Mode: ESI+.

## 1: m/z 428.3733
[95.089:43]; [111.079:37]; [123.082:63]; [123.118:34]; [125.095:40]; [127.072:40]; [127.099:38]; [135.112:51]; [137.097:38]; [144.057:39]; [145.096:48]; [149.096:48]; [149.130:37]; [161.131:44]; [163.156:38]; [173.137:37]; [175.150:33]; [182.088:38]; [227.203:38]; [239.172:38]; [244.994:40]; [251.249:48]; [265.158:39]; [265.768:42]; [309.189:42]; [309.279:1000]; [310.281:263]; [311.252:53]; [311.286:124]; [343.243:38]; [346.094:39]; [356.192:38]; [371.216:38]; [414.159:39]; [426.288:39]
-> Ion formula C25H50NO4+; adduct and structure open. (p = 0.99). RT = 382 s.
Fragment ions: m/z 149.096 C10H13O+ | m/z 309.279 C20H37O2+

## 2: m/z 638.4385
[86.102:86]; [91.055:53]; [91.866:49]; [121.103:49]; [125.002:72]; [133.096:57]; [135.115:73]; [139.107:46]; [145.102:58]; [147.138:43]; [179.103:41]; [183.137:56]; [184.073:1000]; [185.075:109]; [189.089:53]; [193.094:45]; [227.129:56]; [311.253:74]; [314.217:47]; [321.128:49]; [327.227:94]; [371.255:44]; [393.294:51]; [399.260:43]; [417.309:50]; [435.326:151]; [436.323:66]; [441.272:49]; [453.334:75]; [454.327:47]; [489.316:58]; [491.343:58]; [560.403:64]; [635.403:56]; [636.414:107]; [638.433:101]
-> Ion formula C32H65NO9P+; adduct and structure open. Class: Glycerophospholipids. (p = 0.92). RT = 412 s.
Fragment ions: m/z 91.055 C7H7+ | m/z 145.102 C11H13+ | m/z 147.138 C8H19O2+ | m/z 183.137 C11H19O2+ | m/z 184.073 C5H15NO4P+ | m/z 227.129 C12H19O4+ | m/z 371.255 C17H40O6P+ | m/z 435.326 C23H48O5P+ | m/z 453.334 C23H50O6P+ | m/z 454.327 C22H49NO6P+ | m/z 489.316 C22H50O9P+ | m/z 638.433 precursor

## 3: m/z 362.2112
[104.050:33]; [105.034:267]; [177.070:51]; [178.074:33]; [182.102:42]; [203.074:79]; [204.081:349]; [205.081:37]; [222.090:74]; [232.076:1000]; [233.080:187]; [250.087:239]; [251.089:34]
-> Tentative: Octocrylene (C24H27NO2, [M+H]+), CCCCC(CC)COC(=O)C(C#N)=C(c1ccccc1)c1ccccc1, or a close isomer. Class: Benzenoids / Benzene and substituted derivatives. RT = 433 s.
Fragment ions: m/z 104.050 C7H6N+ | m/z 105.034 C7H5O+ | m/z 177.070 C14H9+ | m/z 204.081 C15H10N+ | m/z 232.076 C16H10NO+ | m/z 250.087 C16H12NO2+

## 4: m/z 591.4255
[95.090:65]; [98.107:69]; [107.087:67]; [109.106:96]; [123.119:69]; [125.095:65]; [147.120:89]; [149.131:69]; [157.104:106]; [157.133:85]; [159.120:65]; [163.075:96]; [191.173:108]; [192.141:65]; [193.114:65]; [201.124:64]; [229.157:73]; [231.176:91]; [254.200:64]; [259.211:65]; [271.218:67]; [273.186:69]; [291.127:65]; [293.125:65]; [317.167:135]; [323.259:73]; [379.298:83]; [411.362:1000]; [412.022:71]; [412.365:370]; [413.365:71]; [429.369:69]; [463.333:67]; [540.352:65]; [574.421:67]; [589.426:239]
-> Ion formula C35H59O7+; adduct and structure open. (p = 0.96). RT = 434 s.
Fragment ions: m/z 125.095 C8H13O+ | m/z 149.131 C11H17+ | m/z 163.075 C10H11O2+ | m/z 231.176 C16H23O+ | m/z 273.186 C18H25O2+ | m/z 323.259 C20H35O3+ | m/z 411.362 C29H47O+

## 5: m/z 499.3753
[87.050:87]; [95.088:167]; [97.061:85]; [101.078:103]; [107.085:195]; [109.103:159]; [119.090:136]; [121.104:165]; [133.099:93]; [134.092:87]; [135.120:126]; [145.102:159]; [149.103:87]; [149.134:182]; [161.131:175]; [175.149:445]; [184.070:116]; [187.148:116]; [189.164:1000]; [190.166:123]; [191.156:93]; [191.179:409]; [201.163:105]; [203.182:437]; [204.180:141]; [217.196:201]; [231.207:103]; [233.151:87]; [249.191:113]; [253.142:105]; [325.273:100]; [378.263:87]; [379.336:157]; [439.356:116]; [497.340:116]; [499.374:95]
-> Ion formula C32H51O4+; adduct and structure open. Class: Prenol lipids. (p = 1.00). RT = 448 s.
Fragment ions: m/z 107.085 C8H11+ | m/z 145.102 C11H13+ | m/z 149.134 C11H17+ | m/z 175.149 C13H19+ | m/z 187.148 C14H19+ | m/z 189.164 C14H21+ | m/z 191.179 C14H23+ | m/z 201.163 C15H21+ | m/z 217.196 C16H25+ | m/z 253.142 C14H21O4+ | m/z 325.273 C20H37O3+ | m/z 379.336 C28H43+ | m/z 439.356 C30H47O2+ loss of C2H4O2 | m/z 499.374 precursor

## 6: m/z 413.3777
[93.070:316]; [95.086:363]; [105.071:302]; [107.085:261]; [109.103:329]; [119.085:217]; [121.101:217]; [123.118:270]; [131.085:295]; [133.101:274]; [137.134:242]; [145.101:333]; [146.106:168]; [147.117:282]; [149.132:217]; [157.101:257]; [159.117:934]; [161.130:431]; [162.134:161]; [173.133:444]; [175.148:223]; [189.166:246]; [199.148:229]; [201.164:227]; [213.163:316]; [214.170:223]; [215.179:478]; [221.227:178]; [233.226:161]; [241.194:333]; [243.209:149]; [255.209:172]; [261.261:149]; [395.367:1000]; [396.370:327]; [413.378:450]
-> Ion formula C29H49O+; adduct and structure open. Class: Steroids and steroid derivatives. (p = 0.99). RT = 472 s.
Fragment ions: m/z 93.070 C7H9+ | m/z 95.086 C7H11+ | m/z 105.071 C8H9+ | m/z 107.085 C8H11+ | m/z 119.085 C9H11+ | m/z 121.101 C9H13+ | m/z 131.085 C10H11+ | m/z 133.101 C10H13+ | m/z 145.101 C11H13+ | m/z 147.117 C11H15+ | m/z 149.132 C11H17+ | m/z 157.101 C12H13+ | m/z 159.117 C12H15+ | m/z 173.133 C13H17+ | m/z 175.148 C13H19+ | m/z 199.148 C15H19+ | m/z 201.164 C15H21+ | m/z 213.163 C16H21+ | m/z 215.179 C16H23+ | m/z 221.227 C16H29+ | m/z 233.226 C17H29+ | m/z 241.194 C18H25+ | m/z 255.209 C19H27+ | m/z 395.367 C29H47+ loss of H2O | m/z 413.378 precursor

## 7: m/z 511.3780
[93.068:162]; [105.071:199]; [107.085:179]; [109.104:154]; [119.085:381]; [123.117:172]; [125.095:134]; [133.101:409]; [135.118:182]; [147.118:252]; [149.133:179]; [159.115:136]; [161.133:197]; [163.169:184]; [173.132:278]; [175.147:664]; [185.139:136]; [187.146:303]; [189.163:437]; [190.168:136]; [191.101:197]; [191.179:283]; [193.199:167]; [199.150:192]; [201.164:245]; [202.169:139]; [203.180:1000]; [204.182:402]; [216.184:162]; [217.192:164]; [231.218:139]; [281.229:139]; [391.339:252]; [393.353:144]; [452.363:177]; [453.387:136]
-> Ion formula C33H51O4+; adduct and structure open. Class: Prenol lipids. (p = 1.00). RT = 476 s.
Fragment ions: m/z 105.071 C8H9+ | m/z 107.085 C8H11+ | m/z 119.085 C9H11+ | m/z 123.117 C9H15+ | m/z 125.095 C8H13O+ | m/z 133.101 C10H13+ | m/z 149.133 C11H17+ | m/z 161.133 C12H17+ | m/z 173.132 C13H17+ | m/z 175.147 C13H19+ | m/z 189.163 C14H21+ | m/z 191.179 C14H23+ | m/z 201.164 C15H21+ | m/z 203.180 C15H23+ | m/z 393.353 C29H45+ | m/z 452.363 C31H48O2+•

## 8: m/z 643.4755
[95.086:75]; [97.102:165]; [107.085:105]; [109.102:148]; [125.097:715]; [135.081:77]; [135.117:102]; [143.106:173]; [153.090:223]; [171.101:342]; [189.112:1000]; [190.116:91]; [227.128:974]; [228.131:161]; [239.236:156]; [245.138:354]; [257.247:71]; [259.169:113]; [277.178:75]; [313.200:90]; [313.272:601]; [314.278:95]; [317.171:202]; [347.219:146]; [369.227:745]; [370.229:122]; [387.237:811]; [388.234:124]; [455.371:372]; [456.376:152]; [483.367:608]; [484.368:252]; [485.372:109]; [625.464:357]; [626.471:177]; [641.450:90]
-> C36H67O9+; most likely C36H66O9 as [M+H]+. No structure assigned. (p = 0.98). RT = 491 s.
Fragment ions: m/z 95.086 C7H11+ | m/z 97.102 C7H13+ | m/z 107.085 C8H11+ | m/z 125.097 C8H13O+ | m/z 135.081 C9H11O+ | m/z 135.117 C10H15+ | m/z 143.106 C8H15O2+ | m/z 153.090 C9H13O2+ | m/z 171.101 C9H15O3+ | m/z 189.112 C9H17O4+ | m/z 227.128 C12H19O4+ | m/z 239.236 C16H31O+ | m/z 245.138 C12H21O5+ | m/z 257.247 C16H33O2+ | m/z 259.169 C17H23O2+ | m/z 313.200 C17H29O5+ | m/z 313.272 C19H37O3+ | m/z 369.227 C20H33O6+ | m/z 387.237 C20H35O7+ | m/z 455.371 C27H51O5+ | m/z 483.367 C28H51O6+ | m/z 625.464 C36H65O8+ loss of H2O

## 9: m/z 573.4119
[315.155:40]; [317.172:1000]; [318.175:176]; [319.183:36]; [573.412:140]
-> C33H58NaO6+; most likely C33H58O6 as [M+Na]+. No structure assigned. (p = 0.91). RT = 516 s.
Fragment ions: m/z 315.155 C17H24NaO4+ | m/z 317.172 C17H26NaO4+ | m/z 573.412 precursor

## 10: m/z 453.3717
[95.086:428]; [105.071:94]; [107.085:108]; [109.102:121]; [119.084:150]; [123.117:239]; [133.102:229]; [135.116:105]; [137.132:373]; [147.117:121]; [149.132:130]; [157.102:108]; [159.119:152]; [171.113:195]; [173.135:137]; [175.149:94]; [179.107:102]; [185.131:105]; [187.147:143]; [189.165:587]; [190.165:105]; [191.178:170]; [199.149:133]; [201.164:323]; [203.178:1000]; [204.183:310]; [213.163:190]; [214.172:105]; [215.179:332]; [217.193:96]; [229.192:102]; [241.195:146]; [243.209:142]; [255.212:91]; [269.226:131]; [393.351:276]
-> Ion formula C31H49O2+; adduct and structure open. Class: Prenol lipids. (p = 0.99). RT = 530 s.
Fragment ions: m/z 95.086 C7H11+ | m/z 105.071 C8H9+ | m/z 107.085 C8H11+ | m/z 109.102 C8H13+ | m/z 123.117 C9H15+ | m/z 133.102 C10H13+ | m/z 135.116 C10H15+ | m/z 137.132 C10H17+ | m/z 147.117 C11H15+ | m/z 149.132 C11H17+ | m/z 175.149 C13H19+ | m/z 179.107 C11H15O2+ | m/z 189.165 C14H21+ | m/z 199.149 C15H19+ | m/z 201.164 C15H21+ | m/z 203.178 C15H23+ | m/z 213.163 C16H21+ | m/z 214.172 C16H22+• | m/z 215.179 C16H23+ | m/z 241.195 C18H25+ | m/z 243.209 C18H27+ | m/z 255.212 C19H27+ | m/z 269.226 C20H29+ | m/z 393.351 C29H45+ loss of C2H4O2

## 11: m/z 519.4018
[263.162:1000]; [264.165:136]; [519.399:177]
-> C30H56NaO5+; most likely C30H56O5 as [M+Na]+. No structure assigned. Class: Fatty Acyls. (p = 0.98). RT = 544 s.
Fragment ions: m/z 263.162 C14H24NaO3+ | m/z 519.399 precursor

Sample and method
Sample origin: Homo sapiens
Acquired on: maXis
Run details: method: reverse phase C18, ESI positive, maXis Impact HD; extract: methanol 100%; material: face skin swab; time: lab visit; treatment: immunosuppressant therapy after organ transplant; clinical group: transplant recipients, chronic illness; side: Right
Title: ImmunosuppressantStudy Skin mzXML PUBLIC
